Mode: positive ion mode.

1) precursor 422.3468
- S, over 25%: 387.310 [C22H43O5+ (loss of H2O + NH3)]	313.273 [C19H37O3+ (loss of C3H11NO3)]
- M, 5 to 25%: 366.253	239.237	131.070 [C6H11O3+]	95.085 [C7H11+]	85.101 [C6H13+]	83.086 [C6H11+]	81.070 [C6H9+]	75.044 [C3H7O2+]
Result: Ion C22H48NO6+, likely [M+NH4]+ of C22H44O6; structure open. Estimated probability 0.98. RT = 361 s.
Possible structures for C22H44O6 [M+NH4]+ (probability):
  0.44 [3-(2,3-dihydroxypropoxy)-2-hydroxypropyl] hexadecanoate, CCCCCCCCCCCCCCCC(=O)OCC(O)COCC(O)CO
  0.05 CC(C)CCCCCCCCCCCCC(=O)OCC(O)COCC(O)CO
  0.04 [2-(2,3-dihydroxypropoxy)-3-hydroxypropyl] hexadecanoate, CCCCCCCCCCCCCCCC(=O)OCC(CO)OCC(O)CO
  0.03 CCCCCCCCCCCCCCCC(=O)OC(CO)COCC(O)CO (in silico)
  0.44 something else

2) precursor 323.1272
- S, over 25%: 323.127 [C20H19O4+ precursor]
- M, 5 to 25%: 295.132 [C19H19O3+ (loss of CO)]	281.117 [C18H17O3+ (loss of C2H2O)]	278.130 [C19H18O2+•]	253.122 [C17H17O2+ (loss of C3H2O2)]
- W, up to 5%: 280.109 [C18H16O3+•]	267.138 [C18H19O2+ (loss of C2O2)]	264.114 [C18H16O2+•]	225.091 [C15H13O2+ (loss of C5H6O2)]	183.080 [C13H11O+ (loss of C7H8O3)]
Result: The ion is C20H19O4+. Estimated probability 0.99. RT = 335 s

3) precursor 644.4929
- S, over 25%: 133.086 [C6H13O3+]	89.060 [C4H9O2+]
- M, 5 to 25%: 257.248 [C16H33O2+]	177.112 [C8H17O4+]	117.091 [C6H13O2+]	87.044 [C4H7O2+]	85.101 [C6H13+]
- W, up to 5%: 627.468 [C32H67O11+ (loss of NH3)]	459.277 [C20H43O11+ (loss of C12H27N)]	111.117 [C8H15+]
Result: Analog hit: Polidocanol | CCCCCCCCCCCCOCCOCCOCCOCCOCCOCCOCCOCCOCCO | [M+NH4]+ | delta +44.0262 | +C2H4O. 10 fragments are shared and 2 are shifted. That gives C32H66O11 ([M+NH4]+). The scaffold is a hypothesis. RT = 344 s

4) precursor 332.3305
- S, over 25%: 332.331 [C23H42N+ precursor]	119.085 [C9H11+]
- M, 5 to 25%: 212.237 [C14H30N+ (loss of C9H12)]
- W, up to 5%: 214.253	117.070	91.054
Result: The ion is C23H42N+. Class: Benzene and substituted derivatives. Estimated probability 1.00. RT = 329 s

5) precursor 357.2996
- S, over 25%: 339.289 [C21H39O3+ (loss of H2O)]	265.252 [C18H33O+ (loss of C3H8O3)]	247.242 [C18H31+ (loss of C3H10O4)]	135.117 [C10H15+]	121.101 [C9H13+]	109.101 [C8H13+]	97.101 [C7H13+]	95.085 [C7H11+]	83.086 [C6H11+]	81.070 [C6H9+]
Result: [M+H]+ of MG 18:1, C21H40O4; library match, given at the level the spectrum supports. The chain is known only by its carbons and double bonds. RT = 317 s

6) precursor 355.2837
- S, over 25%: 355.284 [C21H39O4+ precursor]	299.258 [C18H35O3+ (loss of C3H4O)]	245.226 [C18H29+ (loss of C3H10O4)]	141.127 [C9H17O+]	123.117 [C9H15+]	109.101 [C8H13+]	97.101 [C7H13+]	95.085 [C7H11+]	83.086 [C6H11+]	81.070 [C6H9+]
Result: The ion is C21H39O4+. Estimated probability 1.00. RT = 327 s

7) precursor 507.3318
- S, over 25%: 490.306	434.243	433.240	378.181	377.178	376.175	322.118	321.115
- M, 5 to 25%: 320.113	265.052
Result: Not annotated. RT = 368 s

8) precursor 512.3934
- S, over 25%: 512.394 [C29H54NO6+ precursor]	312.289 [C19H38NO2+]	255.231 [C16H31O2+]	123.117 [C9H15+]
- M, 5 to 25%: 102.091 [C5H12NO+]	81.070 [C6H9+]
- W, up to 5%: 338.305 [C21H40NO2+ (loss of C8H14O4)]	272.258	95.085	84.081 [C5H10N+]
Result: Tentative composition C29H54NO6+. Estimated probability 0.77. RT = 321 s

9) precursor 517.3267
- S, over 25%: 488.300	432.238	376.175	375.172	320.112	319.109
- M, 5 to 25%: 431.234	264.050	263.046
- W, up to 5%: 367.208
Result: Unknown. RT = 355 s

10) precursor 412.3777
- S, over 25%: 412.378 [C25H50NO3+ precursor]	312.289 [C19H38NO2+ (loss of C6H12O)]	255.231 [C16H31O2+ (loss of C9H19NO)]
- M, 5 to 25%: 272.258 [C16H34NO2+ (loss of C9H16O)]	102.091 [C5H12NO+]
- W, up to 5%: 123.117 [C9H15+]	91.054	85.065 [C5H9O+]	84.081 [C5H10N+]	81.070
Result: Ion C25H50NO3+, likely [M+H]+ of C25H49NO3; structure open. Estimated probability 0.90. RT = 312 s.
Possible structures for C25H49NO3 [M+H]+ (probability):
  0.18 CCCCCCCCCCCCCC(=O)OCCN1C(C)(C)CC(O)CC1(C)C (in silico)
  0.82 something else

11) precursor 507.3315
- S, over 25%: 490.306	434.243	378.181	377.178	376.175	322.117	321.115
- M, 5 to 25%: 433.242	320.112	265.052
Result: No confident match or formula. RT = 361 s

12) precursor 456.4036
- S, over 25%: 456.405 [C27H54NO4+ precursor]	312.289 [C19H38NO2+ (loss of C8H16O2)]	255.232 [C16H31O2+]
- M, 5 to 25%: 272.258 [C16H34NO2+ (loss of C11H20O2)]	123.117 [C9H15+]	102.091 [C5H12NO+]	85.065 [C5H9O+]
- W, up to 5%: 129.091 [C7H13O2+]	84.081	81.070 [C6H9+]
Result: The ion is C27H54NO4+. Estimated probability 0.99. RT = 312 s

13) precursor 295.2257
- S, over 25%: 277.216 [C18H29O2+ (loss of H2O)]	179.143 [C12H19O+ (loss of C6H12O2)]	135.117 [C10H15+ (loss of C8H16O3)]	121.101 [C9H13+ (loss of C9H18O3)]	107.085 [C8H11+ (loss of C10H20O3)]	99.080 [C6H11O+ (loss of C12H20O2)]	95.085 [C7H11+]	93.070 [C7H9+]	81.070 [C6H9+]
- M, 5 to 25%: 109.101 [C8H13+ (loss of C10H18O3)]
Result: C18H30O3, seen as [M+H]+: FA 18:3;O. RT = 316 s

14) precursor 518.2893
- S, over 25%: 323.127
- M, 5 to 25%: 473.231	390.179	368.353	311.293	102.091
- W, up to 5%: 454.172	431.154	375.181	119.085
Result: Unassigned. RT = 336 s

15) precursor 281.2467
- S, over 25%: 147.117 [C11H15+ (loss of C7H18O2)]	111.117 [C8H15+ (loss of C10H18O2)]	109.101 [C8H13+ (loss of C10H20O2)]	107.085 [C8H11+ (loss of C10H22O2)]	99.080 [C6H11O+ (loss of C12H22O)]	97.101 [C7H13+ (loss of C11H20O2)]	95.085 [C7H11+ (loss of C11H22O2)]	83.086 [C6H11+ (loss of C12H22O2)]	81.070 [C6H9+]
- M, 5 to 25%: 123.117 [C9H15+ (loss of C9H18O2)]
Result: The ion is C18H33O2+. Estimated probability 1.00. RT = 344 s

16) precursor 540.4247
- S, over 25%: 540.425 [C31H58NO6+ precursor]	340.321 [C21H42NO2+]	283.263 [C18H35O2+]	123.117 [C9H15+]
- M, 5 to 25%: 102.091 [C5H12NO+]	84.081 [C5H10N+]	81.070 [C6H9+]
- W, up to 5%: 366.337 [C23H44NO2+ (loss of C8H14O4)]	300.289	95.085
Result: The ion is C31H58NO6+. Estimated probability 0.99. RT = 354 s

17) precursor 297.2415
- S, over 25%: 279.232 [C18H31O2+ (loss of H2O)]	169.122 [C10H17O2+ (loss of C8H16O)]	123.117 [C9H15+ (loss of C9H18O3)]	121.101 [C9H13+ (loss of C9H20O3)]	109.101 [C8H13+ (loss of C10H20O3)]	95.085 [C7H11+]	81.070 [C6H9+]
- M, 5 to 25%: 137.132 [C10H17+ (loss of C8H16O3)]	135.117 [C10H15+ (loss of C8H18O3)]	83.086 [C6H11+]
Result: The ion is C18H33O3+. Estimated probability 1.00. RT = 331 s

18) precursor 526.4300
- S, over 25%: 327.201 [C14H31O8+ (loss of C13H29N)]	133.086	89.060
- M, 5 to 25%: 177.112
- W, up to 5%: 283.174	239.149	221.138	107.070	87.044	85.101
Result: Ion C27H60NO8+, likely [M+NH4]+ of C27H56O8; structure open. Class: Organooxygen compounds. Estimated probability 0.99. RT = 360 s.
Possible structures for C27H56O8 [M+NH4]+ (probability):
  0.19 CCCCCCCCCCCCCOCCOCCOCCOCCOCCOCCOCCO
  0.10 CCCCCCCCCCCC(C)OCCOCCOCCOCCOCCOCCOCCO (in silico)
  0.71 something else

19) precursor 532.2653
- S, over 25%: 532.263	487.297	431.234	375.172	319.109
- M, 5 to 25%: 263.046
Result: Unassigned. RT = 368 s

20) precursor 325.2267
- S, over 25%: 325.227 [C21H29N2O+ precursor]	176.107 [C11H14NO+ (loss of C10H15N)]
- M, 5 to 25%: 296.188 [C19H24N2O+•]	281.164 [C18H21N2O+ (loss of C3H8)]
- W, up to 5%: 264.269	209.118	148.076	109.101	95.085	81.070
Result: The ion is C21H29N2O+. Estimated probability 1.00. RT = 315 s

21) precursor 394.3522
- S, over 25%: 195.122 [C8H19O5+ (loss of C13H29N)]	133.086	89.060
- M, 5 to 25%: 177.112	151.096 [C6H15O4+]	107.070 [C4H11O3+]
- W, up to 5%: 377.326	85.101
Result: Ion C21H48NO5+, likely [M+NH4]+ of C21H44O5; structure open. Class: Organooxygen compounds. Estimated probability 0.98. RT = 363 s.
Possible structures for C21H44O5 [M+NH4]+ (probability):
  0.13 2-[2-[2-(2-tridecoxyethoxy)ethoxy]ethoxy]ethanol, CCCCCCCCCCCCCOCCOCCOCCOCCO
  0.06 2-[2-[2-(2-tridecan-7-yloxyethoxy)ethoxy]ethoxy]ethanol, CCCCCCC(CCCCCC)OCCOCCOCCOCCO
  0.04 CCCCCCCCCCCC(C)OCCOCCOCCOCCO (in silico)
  0.77 something else

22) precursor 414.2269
- S, over 25%: 119.085 [C9H11+]
- M, 5 to 25%: 263.128 [C15H19O4+ (loss of C9H13NO)]	135.080 [C9H11O+]	111.044 [C6H7O2+]	107.086 [C8H11+]	83.049 [C5H7O+]
- W, up to 5%: 261.112	177.091	133.065	85.028
Result: The ion is C24H32NO5+. Estimated probability 0.96. RT = 316 s

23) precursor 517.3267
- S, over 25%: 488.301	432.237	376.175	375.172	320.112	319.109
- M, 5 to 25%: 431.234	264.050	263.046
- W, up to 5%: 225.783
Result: Unknown. RT = 374 s

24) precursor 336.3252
- S, over 25%: 336.324 [C22H42NO+ precursor]	319.299 [C22H39O+ (loss of NH3)]	301.288 [C22H37+ (loss of H2O + NH3)]	135.117 [C10H15+]	123.117 [C9H15+]	109.101 [C8H13+]	97.101 [C7H13+]	95.085 [C7H11+]	83.086 [C6H11+]	81.070 [C6H9+]
Result: Ion C22H42NO+, likely [M+H]+ of C22H41NO; structure open. Estimated probability 0.95. RT = 356 s

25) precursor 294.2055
- S, over 25%: 221.117 [C13H17O3+ (loss of C4H11N)]	203.107	161.096 [C11H13O+ (loss of C6H15NO2)]
- M, 5 to 25%: 179.107 [C11H15O2+ (loss of C6H13NO)]	175.112 [C12H15O+ (loss of C5H13NO2)]	165.055 [C9H9O3+ (loss of C8H19N)]
- W, up to 5%: 294.207 [C17H28NO3+ precursor]	277.180	219.137	163.076
Result: The ion is C17H28NO3+. Estimated probability 1.00. RT = 313 s

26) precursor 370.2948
- S, over 25%: 227.128 [C12H19O4+ (loss of C9H21N)]	165.091 [C10H13O2+]	155.081	121.065 [C8H9O+]	120.089	119.085 [C9H11+]	89.060
- M, 5 to 25%: 154.078 [C12H10+•]	133.086	85.101 [C6H13+]
Result: Ion C21H40NO4+, likely [M+NH4]+ of C21H36O4; structure open. Estimated probability 0.94. RT = 339 s.
Possible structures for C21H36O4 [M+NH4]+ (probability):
  0.29 CCCCCCC(C)(C)c1ccc(OCCOCCOCCO)cc1
  0.71 something else

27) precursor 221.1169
- S, over 25%: 221.117 [C13H17O3+ precursor]	179.107 [C11H15O2+ (loss of C2H2O)]	165.055 [C9H9O3+ (loss of C4H8)]	161.096 [C11H13O+ (loss of C2H4O2)]
- M, 5 to 25%: 203.106 [C13H15O2+ (loss of H2O)]	175.112 [C12H15O+ (loss of CH2O2)]	137.060 [C8H9O2+ (loss of C5H8O)]	90.977
- W, up to 5%: 193.122 [C12H17O2+ (loss of CO)]	133.101
Result: The ion is C13H17O3+. Estimated probability 1.00. RT = 312 s

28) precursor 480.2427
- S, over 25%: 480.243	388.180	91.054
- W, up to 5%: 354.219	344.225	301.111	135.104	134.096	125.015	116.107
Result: Unassigned. RT = 323 s

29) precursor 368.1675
- S, over 25%: 368.167 [C22H26NO2S+ precursor]
- M, 5 to 25%: 353.144 [C21H23NO2S+•]	325.113 [C19H19NO2S+•]	218.063 [C12H12NOS+ (loss of C10H14O)]
- W, up to 5%: 335.187 [C22H25NO2+•]	310.089 [C18H16NO2S+ (loss of C4H10)]	292.133 [C19H18NO2+ (loss of C3H8S)]	219.071 [C12H13NOS+•]	203.039	194.063 [C10H12NOS+ (loss of C12H14O)]
Result: Ion C22H26NO2S+, likely [M+H]+ of C22H25NO2S; structure open. Estimated probability 0.81. RT = 335 s

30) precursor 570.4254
- S, over 25%: 371.228	181.097 [C9H13N2O2+]	177.112	133.086	89.060
- M, 5 to 25%: 441.274 [C26H37N2O4+ (loss of C8H19N)]	385.212 [C22H29N2O4+ (loss of C12H27N)]	329.149 [C18H21N2O4+]	237.160 [C13H21N2O2+]
- W, up to 5%: 87.044 [C4H7O2+]
Result: [M+NH4]+ of C34H52N2O4: Antioxidant 1024, CC(C)(C)c1cc(CCC(=O)NNC(=O)CCc2cc(C(C)(C)C)c(O)c(C(C)(C)C)c2)cc(C(C)(C)C)c1O. Estimated probability 0.92. RT = 359 s.
Possible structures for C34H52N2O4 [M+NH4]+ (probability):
  0.92 Antioxidant 1024, CC(C)(C)c1cc(CCC(=O)NNC(=O)CCc2cc(C(C)(C)C)c(O)c(C(C)(C)C)c2)cc(C(C)(C)C)c1O
  0.08 something else

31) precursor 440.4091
- S, over 25%: 440.409 [C27H54NO3+ precursor]	340.321 [C21H42NO2+ (loss of C6H12O)]	283.263 [C18H35O2+ (loss of C9H19NO)]
- M, 5 to 25%: 300.289 [C18H38NO2+ (loss of C9H16O)]	102.091 [C5H12NO+]	85.065 [C5H9O+]
- W, up to 5%: 123.117 [C9H15+]	84.081 [C5H10N+]	83.086	81.070
Result: Ion C27H54NO3+, likely [M+H]+ of C27H53NO3; structure open. Class: Fatty Acyls. Estimated probability 0.98. RT = 348 s.
Possible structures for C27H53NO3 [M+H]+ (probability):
  0.20 CCCCCCCCCCCCCCCC(=O)OCCN1C(C)(C)CC(O)CC1(C)C (in silico)
  0.80 something else

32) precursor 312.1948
- S, over 25%: 312.195 [C20H26NO2+ precursor]	254.117 [C16H16NO2+ (loss of C4H10)]
- M, 5 to 25%: 282.148 [C18H20NO2+ (loss of C2H6)]	270.148 [C17H20NO2+ (loss of C3H6)]	269.140 [C17H19NO2+•]	268.133 [C17H18NO2+ (loss of C3H8)]	164.107 [C10H14NO+ (loss of C10H12O)]	137.096 [C9H13O+ (loss of C11H13NO)]
- W, up to 5%: 297.171 [C19H23NO2+•]	136.076 [C8H10NO+ (loss of C12H16O)]
Result: Ion C20H26NO2+, likely [M+H]+ of C20H25NO2; structure open. Estimated probability 0.83. RT = 326 s.
Possible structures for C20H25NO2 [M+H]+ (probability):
  0.41 CC1=CC(=O)C(C(C)C)=CC1=Nc1cc(C(C)C)c(O)cc1C
  0.59 something else

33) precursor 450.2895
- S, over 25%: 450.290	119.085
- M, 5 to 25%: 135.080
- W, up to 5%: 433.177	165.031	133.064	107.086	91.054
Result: Not annotated. RT = 319 s

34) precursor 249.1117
- S, over 25%: 133.065 [C9H9O+ (loss of C5H8O3)]
- M, 5 to 25%: 249.112 [C14H17O4+ precursor]	151.075 [C9H11O2+ (loss of C5H6O2)]	107.086 [C8H11+ (loss of C6H6O4)]
- W, up to 5%: 221.199	193.122	99.044	95.085
Result: Ion C14H17O4+, likely [M+H]+ of C14H16O4; structure open. Estimated probability 0.74. RT = 348 s

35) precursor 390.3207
- S, over 25%: 355.284 [C21H39O4+ (loss of H2O + NH3)]
- M, 5 to 25%: 299.257 [C18H35O3+ (loss of C3H9NO2)]	263.237 [C18H31O+ (loss of C3H13NO4)]	245.226 [C18H29+ (loss of C3H15NO5)]	141.127 [C9H17O+]	123.117 [C9H15+]	97.101 [C7H13+]	95.085 [C7H11+]	83.086 [C6H11+]	81.070 [C6H9+]
Result: The ion is C21H44NO5+. Estimated probability 1.00. RT = 326 s

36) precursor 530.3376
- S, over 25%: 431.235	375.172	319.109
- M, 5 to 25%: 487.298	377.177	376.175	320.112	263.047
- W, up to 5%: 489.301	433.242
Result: Not annotated. RT = 355 s

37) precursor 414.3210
- S, over 25%: 271.154 [C14H23O5+ (loss of C9H21N)]	247.133	165.091 [C10H13O2+]	133.065 [C9H9O+]	121.065 [C8H9O+]	97.065 [C6H9O+]	89.060
- M, 5 to 25%: 133.086	119.085 [C9H11+]	85.101 [C6H13+]
Result: The ion is C23H44NO5+. Estimated probability 1.00. RT = 339 s

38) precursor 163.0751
- S, over 25%: 163.075 [C10H11O2+ precursor]	105.033 [C7H5O+ (loss of C3H6O)]
- W, up to 5%: 147.080	91.054
Result: Ion C10H11O2+, likely [M+H]+ of C10H10O2; structure open. Estimated probability 0.94. RT = 319 s.
Possible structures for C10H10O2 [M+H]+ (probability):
  0.34 Allyl benzoate, C=CCOC(=O)c1ccccc1
  0.15 Benzoylacetone, CC(=O)CC(=O)c1ccccc1
  0.13 1-hexa-1,3,5-triynoxybutan-2-ol, C#CC#CC#COCC(O)CC
  0.38 something else

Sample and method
Species: Homo sapiens
MS platform: Q Exactive
Method: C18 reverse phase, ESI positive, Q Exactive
Clinical group: no disease reported
Material: tooth powder
Extract: methanol-water (1:1)
Project: phase2 1000 teeth
Keywords: Teeth, Stains
